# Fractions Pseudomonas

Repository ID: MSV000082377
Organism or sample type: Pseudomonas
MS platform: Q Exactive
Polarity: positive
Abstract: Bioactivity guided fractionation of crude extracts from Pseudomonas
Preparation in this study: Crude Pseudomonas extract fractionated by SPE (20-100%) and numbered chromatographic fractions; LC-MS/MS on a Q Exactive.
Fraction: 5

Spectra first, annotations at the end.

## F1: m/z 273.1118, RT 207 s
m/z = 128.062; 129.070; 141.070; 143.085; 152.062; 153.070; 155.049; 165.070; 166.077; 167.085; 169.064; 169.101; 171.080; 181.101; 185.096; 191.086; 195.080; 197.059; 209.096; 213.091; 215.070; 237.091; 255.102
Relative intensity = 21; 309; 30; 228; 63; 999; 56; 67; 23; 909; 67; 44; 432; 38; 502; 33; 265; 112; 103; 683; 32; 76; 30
ion = -; C10H9+ (loss of C6H8O4); -; C11H11+ (loss of C5H6O4); -; C12H9+ (loss of C4H8O4); C11H7O+ (loss of C5H10O3); C13H9+ (loss of C3H8O4); -; C13H11+ (loss of C3H6O4); C12H9O+ (loss of C4H8O3); C13H13+ (loss of C3H4O4); C12H11O+ (loss of C4H6O3); -; C13H13O+ (loss of C3H4O3); -; C14H11O+ (loss of C2H6O3); C13H9O2+ (loss of C3H8O2); C15H13O+ (loss of CH2O2 + H2O); C14H13O2+ (loss of C2H4O2); -; C16H13O2+ (loss of 2 H2O); -
## F2: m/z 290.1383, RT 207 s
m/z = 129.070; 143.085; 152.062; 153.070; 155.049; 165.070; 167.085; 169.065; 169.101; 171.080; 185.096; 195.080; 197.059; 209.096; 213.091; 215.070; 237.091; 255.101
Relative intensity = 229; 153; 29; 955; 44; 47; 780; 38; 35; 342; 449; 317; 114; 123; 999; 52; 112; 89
ion = C10H9+ (loss of C6H11NO4); C11H11+ (loss of C5H9NO4); -; C12H9+ (loss of C4H11NO4); C11H7O+ (loss of C5H13NO3); C13H9+ (loss of C3H11NO4); C13H11+ (loss of C3H9NO4); -; -; C12H11O+ (loss of C4H9NO3); C13H13O+ (loss of C3H7NO3); C14H11O+ (loss of C2H9NO3); C13H9O2+ (loss of C3H11NO2); C15H13O+ (loss of CH7NO3); C14H13O2+ (loss of C2H7NO2); C13H11O3+ (loss of C3H9NO); C16H13O2+ (loss of 2 H2O + NH3); C16H15O3+ (loss of H2O + NH3)
## F3: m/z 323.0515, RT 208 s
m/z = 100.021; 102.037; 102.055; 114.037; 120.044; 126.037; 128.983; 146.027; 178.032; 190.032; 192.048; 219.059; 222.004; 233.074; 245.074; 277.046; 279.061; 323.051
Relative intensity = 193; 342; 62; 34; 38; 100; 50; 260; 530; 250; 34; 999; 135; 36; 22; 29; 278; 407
ion = C4H6NS+; C4H8NS+; C4H8NO2+; -; -; C6H8NS+ (loss of C8H7NO3S); C5H5S2+ (loss of C9H10N2O3); C5H8NO2S+ (loss of C9H7NOS); C9H8NOS+ (loss of C5H7NO2S); C10H8NOS+ (loss of C4H7NO2S); -; C11H11N2OS+ (loss of C3H4O2S); C10H8NOS2+ (loss of C4H7NO2); -; -; -; C13H15N2OS2+ (loss of CO2); precursor
## F4: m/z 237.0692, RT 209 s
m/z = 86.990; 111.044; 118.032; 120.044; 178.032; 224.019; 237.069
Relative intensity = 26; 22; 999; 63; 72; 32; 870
ion = -; -; C4H8NOS+ (loss of C7H5NO); C7H6NO+ (loss of C4H7NOS); C9H8NOS+ (loss of C2H5NO); -; precursor
## F5: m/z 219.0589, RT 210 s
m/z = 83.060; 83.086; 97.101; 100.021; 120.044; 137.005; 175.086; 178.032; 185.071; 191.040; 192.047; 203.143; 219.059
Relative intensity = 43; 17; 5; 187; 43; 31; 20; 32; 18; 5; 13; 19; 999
ion = C4H7N2+ (loss of C7H4OS); -; -; C4H6NS+ (loss of C7H5NO); C7H6NO+ (loss of C4H5NS); C7H5OS+ (loss of C4H6N2); C10H11N2O+ (loss of CS); C9H8NOS+ (loss of C2H3N); C11H9N2O+ (loss of H2S); -; C10H10NOS+ (loss of HCN); -; precursor
## F6: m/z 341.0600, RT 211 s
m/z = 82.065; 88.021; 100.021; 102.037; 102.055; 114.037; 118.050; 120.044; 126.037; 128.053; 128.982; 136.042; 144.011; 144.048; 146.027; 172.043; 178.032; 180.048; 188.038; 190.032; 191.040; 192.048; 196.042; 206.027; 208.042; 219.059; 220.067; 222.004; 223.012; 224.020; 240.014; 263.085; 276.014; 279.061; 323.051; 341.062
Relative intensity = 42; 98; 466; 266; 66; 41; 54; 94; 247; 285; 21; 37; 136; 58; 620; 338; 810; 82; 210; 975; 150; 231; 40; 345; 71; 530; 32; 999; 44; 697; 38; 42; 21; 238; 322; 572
ion = C5H8N+; C3H6NS+; C4H6NS+; C4H8NS+; C4H8NO2+; C5H8NS+; C4H8NO3+; C7H6NO+; C6H8NS+; C6H10NS+; -; -; C5H6NO2S+ (loss of C9H11NO2S); C6H10NOS+ (loss of C8H7NO3S); C5H8NO2S+ (loss of C9H9NO2S); C7H10NO2S+ (loss of C7H7NO2S); C9H8NOS+ (loss of C5H9NO3S); C9H10NOS+ (loss of C5H7NO3S); C7H10NO3S+ (loss of C7H7NOS); C10H8NOS+ (loss of C4H9NO3S); C10H9NOS+•; C10H10NOS+ (loss of C4H7NO3S); -; C10H8NO2S+ (loss of C4H9NO2S); C10H10NO2S+ (loss of C4H7NO2S); C11H11N2OS+ (loss of C3H6O3S); -; C10H8NOS2+ (loss of C4H9NO3); -; C10H10NOS2+ (loss of C4H7NO3); -; C13H15N2O2S+ (loss of CH2O2S); -; C13H15N2OS2+ (loss of CH2O3); C14H15N2O3S2+ (loss of H2O); precursor
## F7: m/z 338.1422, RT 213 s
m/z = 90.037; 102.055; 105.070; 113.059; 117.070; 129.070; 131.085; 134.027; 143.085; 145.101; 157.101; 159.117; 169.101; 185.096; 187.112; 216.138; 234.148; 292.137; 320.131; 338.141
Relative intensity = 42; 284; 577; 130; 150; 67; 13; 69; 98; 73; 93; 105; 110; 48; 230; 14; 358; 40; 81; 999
ion = C3H8NS+; C4H8NO2+; C8H9+; C6H9O2+; C9H9+; C10H9+; -; C4H8NO2S+; C11H11+ (loss of C6H13NO4S); C11H13+ (loss of C6H11NO4S); C12H13+ (loss of C5H11NO4S); C12H15+ (loss of C5H9NO4S); C13H13+ (loss of C4H11NO4S); C13H13O+ (loss of C4H11NO3S); C13H15O+ (loss of C4H9NO3S); -; C14H20NO2+ (loss of C3H4O2S); C16H22NO2S+ (loss of CH2O2); C17H22NO3S+ (loss of H2O); precursor
## F8: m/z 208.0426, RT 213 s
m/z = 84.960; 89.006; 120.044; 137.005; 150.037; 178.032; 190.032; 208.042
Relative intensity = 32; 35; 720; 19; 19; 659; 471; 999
ion = -; C3H5OS+ (loss of C7H5NO); C7H6NO+ (loss of C3H4OS); -; -; C9H8NOS+ (loss of CH2O); C10H8NOS+ (loss of H2O); precursor
## F9: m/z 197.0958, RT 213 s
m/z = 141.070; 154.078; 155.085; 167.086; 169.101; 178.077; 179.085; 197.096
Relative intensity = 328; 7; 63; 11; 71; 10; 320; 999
ion = C11H9+ (loss of C3H4O); -; C12H11+ (loss of C2H2O); -; C13H13+ (loss of CO); -; C14H11+ (loss of H2O); precursor
## F10: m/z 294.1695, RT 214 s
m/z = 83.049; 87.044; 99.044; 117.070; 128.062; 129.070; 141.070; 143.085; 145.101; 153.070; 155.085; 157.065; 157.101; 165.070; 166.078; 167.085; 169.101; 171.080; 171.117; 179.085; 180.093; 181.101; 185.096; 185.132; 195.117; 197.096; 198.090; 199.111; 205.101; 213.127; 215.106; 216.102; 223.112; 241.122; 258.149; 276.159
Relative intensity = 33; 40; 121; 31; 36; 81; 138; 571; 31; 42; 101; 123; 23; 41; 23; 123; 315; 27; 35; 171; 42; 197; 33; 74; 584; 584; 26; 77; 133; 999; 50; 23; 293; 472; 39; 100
ion = -; C4H7O2+; C5H7O2+ (loss of C11H17NO2); -; -; C10H9+ (loss of C6H15NO4); C11H9+ (loss of C5H15NO4); C11H11+ (loss of C5H13NO4); -; C12H9+ (loss of C4H15NO4); C12H11+ (loss of C4H13NO4); C11H9O+ (loss of C5H15NO3); -; C13H9+ (loss of C3H15NO4); -; C13H11+ (loss of C3H13NO4); C13H13+ (loss of C3H11NO4); -; -; C14H11+ (loss of C2H13NO4); -; C14H13+ (loss of C2H11NO4); -; C14H17+ (loss of C2H7NO4); C15H15+ (loss of CH9NO4); C14H13O+ (loss of C2H11NO3); -; C14H15O+ (loss of C2H9NO3); C16H13+ (loss of H11NO4); C15H17O+ (loss of CH7NO3); C14H15O2+ (loss of C2H9NO2); -; C16H15O+ (loss of H9NO3); C16H17O2+ (loss of 2 H2O + NH3); -; C16H22NO3+ (loss of H2O)
## F11: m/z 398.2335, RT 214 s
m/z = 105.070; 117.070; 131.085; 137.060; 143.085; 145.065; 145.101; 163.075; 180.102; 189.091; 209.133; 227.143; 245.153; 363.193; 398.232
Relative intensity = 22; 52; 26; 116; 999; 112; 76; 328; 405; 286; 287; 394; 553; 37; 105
ion = -; C9H9+; -; C8H9O2+; C11H11+; C10H9O+; C11H13+; C10H11O2+; C10H14NO2+; C12H13O2+; C16H17+ (loss of C8H15NO4); C16H19O+ (loss of C8H13NO3); C16H21O2+ (loss of C8H11NO2); -; precursor
## F12: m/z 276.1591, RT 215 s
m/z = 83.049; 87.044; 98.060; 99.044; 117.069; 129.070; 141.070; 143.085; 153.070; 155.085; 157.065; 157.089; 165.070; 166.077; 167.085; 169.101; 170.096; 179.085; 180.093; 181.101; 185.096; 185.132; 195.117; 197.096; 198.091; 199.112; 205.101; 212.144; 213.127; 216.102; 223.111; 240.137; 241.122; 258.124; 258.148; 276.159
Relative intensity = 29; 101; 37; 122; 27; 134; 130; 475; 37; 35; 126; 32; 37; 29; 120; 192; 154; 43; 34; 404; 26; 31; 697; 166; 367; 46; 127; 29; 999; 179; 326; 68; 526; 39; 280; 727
ion = -; C4H7O2+ (loss of C12H15NO); -; C5H7O2+ (loss of C11H15NO); -; C10H9+ (loss of C6H13NO3); C11H9+ (loss of C5H13NO3); C11H11+ (loss of C5H11NO3); -; -; C11H9O+ (loss of C5H13NO2); -; -; -; C13H11+ (loss of C3H11NO3); C13H13+ (loss of C3H9NO3); C12H12N+ (loss of C4H10O3); C14H11+ (loss of C2H11NO3); -; C14H13+ (loss of C2H9NO3); -; -; C15H15+ (loss of CH7NO3); C14H13O+ (loss of C2H9NO2); C13H12NO+ (loss of C3H10O2); C14H15O+ (loss of C2H7NO2); C16H13+ (loss of H9NO3); -; C15H17O+ (loss of CH5NO2); C13H14NO2+ (loss of C3H8O); C16H15O+ (loss of 2 H2O + NH3); C16H18NO+ (loss of 2 H2O); C16H17O2+ (loss of H2O + NH3); -; C16H20NO2+ (loss of H2O); precursor
## F13: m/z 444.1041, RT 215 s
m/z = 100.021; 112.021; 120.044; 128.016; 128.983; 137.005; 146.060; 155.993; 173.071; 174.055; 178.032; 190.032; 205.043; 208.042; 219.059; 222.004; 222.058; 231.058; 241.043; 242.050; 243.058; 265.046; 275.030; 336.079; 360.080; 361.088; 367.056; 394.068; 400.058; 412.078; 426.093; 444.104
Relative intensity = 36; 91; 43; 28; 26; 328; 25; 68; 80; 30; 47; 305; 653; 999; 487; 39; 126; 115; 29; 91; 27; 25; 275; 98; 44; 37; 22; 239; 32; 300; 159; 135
ion = -; C5H6NS+; C7H6NO+; -; -; C7H5OS+; -; C6H6NS2+; C10H9N2O+; -; C9H8NOS+; C10H8NOS+; C10H9N2OS+; C10H10NO2S+; C11H11N2OS+; -; C11H12NO2S+; C12H11N2OS+; -; -; -; -; C13H11N2OS2+ (loss of C8H11NO3); C18H14N3O2S+ (loss of C3H8O2S); C20H14N3O2S+ (loss of CH8O2S); -; -; C20H16N3O2S2+ (loss of CH6O2); -; C20H18N3O3S2+ (loss of CH4O); C21H20N3O3S2+ (loss of H2O); precursor
## F14: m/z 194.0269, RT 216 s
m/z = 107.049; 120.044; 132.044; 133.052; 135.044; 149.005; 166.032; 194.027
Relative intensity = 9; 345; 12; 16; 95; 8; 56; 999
ion = -; C7H6NO+ (loss of C2H2OS); -; -; C8H7O2+ (loss of CHNS); -; C8H8NOS+ (loss of CO); precursor
## F15: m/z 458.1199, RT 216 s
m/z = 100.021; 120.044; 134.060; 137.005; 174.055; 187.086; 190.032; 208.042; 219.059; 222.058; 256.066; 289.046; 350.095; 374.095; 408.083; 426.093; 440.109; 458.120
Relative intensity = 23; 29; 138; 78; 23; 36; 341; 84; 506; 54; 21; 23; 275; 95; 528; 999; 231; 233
ion = -; -; C8H8NO+; C7H5OS+; -; -; C10H8NOS+; C10H10NO2S+; C11H11N2OS+; C11H12NO2S+; -; -; C19H16N3O2S+ (loss of C3H8O2S); C21H16N3O2S+ (loss of CH8O2S); C21H18N3O2S2+ (loss of CH6O2); C21H20N3O3S2+ (loss of CH4O); C22H22N3O3S2+ (loss of H2O); precursor
## F16: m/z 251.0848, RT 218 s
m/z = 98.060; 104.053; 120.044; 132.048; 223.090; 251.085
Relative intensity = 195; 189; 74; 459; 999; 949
ion = C5H8NO+ (loss of C7H7NOS); C4H10NS+ (loss of C8H5NO2); C7H6NO+ (loss of C5H9NOS); C5H10NOS+ (loss of C7H5NO); C11H15N2OS+ (loss of CO); precursor
## F17: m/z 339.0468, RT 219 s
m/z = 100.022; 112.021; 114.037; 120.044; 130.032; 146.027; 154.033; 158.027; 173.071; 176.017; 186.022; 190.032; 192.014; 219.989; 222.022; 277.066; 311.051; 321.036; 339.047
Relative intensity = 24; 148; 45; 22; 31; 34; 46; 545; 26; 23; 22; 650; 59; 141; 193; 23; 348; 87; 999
ion = -; C5H6NS+; C5H8NS+; -; C5H8NOS+; C5H8NO2S+ (loss of C9H7NO2S); C7H8NOS+ (loss of C7H7NO3S); C6H8NO2S+ (loss of C8H7NO2S); C10H9N2O+ (loss of C4H6O3S2); -; -; C10H8NOS+ (loss of C4H7NO3S); C6H10NO2S2+ (loss of C8H5NO2); C10H6NOS2+ (loss of C4H9NO3); C10H8NO3S+ (loss of C4H7NOS); -; C13H15N2O3S2+ (loss of CO); C14H13N2O3S2+ (loss of H2O); precursor
## F18: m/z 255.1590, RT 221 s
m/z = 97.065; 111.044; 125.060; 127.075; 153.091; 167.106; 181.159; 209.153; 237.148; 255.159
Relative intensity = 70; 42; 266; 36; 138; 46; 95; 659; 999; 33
ion = C6H9O+ (loss of C8H14O3); C6H7O2+ (loss of C8H16O2); C7H9O2+ (loss of C7H14O2); -; C9H13O2+ (loss of C5H10O2); C10H15O2+ (loss of C4H8O2); C12H21O+ (loss of C2H2O3); C13H21O2+ (loss of CH2O2); C14H21O3+ (loss of H2O); precursor

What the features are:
F1 (273.1118): The ion is C16H17O4+.
F2 (290.1383): The ion is C16H20NO4+.
F3 (323.0515): The ion is C14H15N2O3S2+. Likely class: Carboxylic acids and derivatives.
F4 (237.0692): Ion C11H13N2O2S+, likely [M+H]+ of C11H12N2O2S; structure open.
Ranked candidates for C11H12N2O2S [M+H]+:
- CNC(=O)C1CSC(c2ccccc2O)=N1 (in silico) (0.19)
- other (0.81)
F5 (219.0589): Tentative composition C11H11N2OS+.
F6 (341.0600): Ion C14H17N2O4S2+, likely [M+H]+ of C14H16N2O4S2; structure open. Likely class: Carboxylic acids and derivatives.
F7 (338.1422): The ion is C17H24NO4S+.
F8 (208.0426): The ion is C10H10NO2S+.
F9 (197.0958): The ion is C14H13O+.
F10 (294.1695): The ion is C16H24NO4+.
F11 (398.2335): The ion is C24H32NO4+.
F12 (276.1591): The ion is C16H22NO3+.
F13 (444.1041): Ion C21H22N3O4S2+, likely [M+H]+ of C21H21N3O4S2; structure open.
F14 (194.0269): The ion is C9H8NO2S+.
F15 (458.1199): Ion C22H24N3O4S2+, likely [M+H]+ of C22H23N3O4S2; structure open.
F16 (251.0848): Ion C12H15N2O2S+, likely [M+H]+ of C12H14N2O2S; structure open.
F17 (339.0468): Ion C14H15N2O4S2+, likely [M+H]+ of C14H14N2O4S2; structure open.
Ranked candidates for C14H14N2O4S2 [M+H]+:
- O=CN1C(C(=O)O)CSC1C1CSC(c2ccccc2O)=N1 (in silico) (0.13)
- other (0.87)
F18 (255.1590): Ion C14H23O4+, likely [M+H]+ of C14H22O4; structure open.
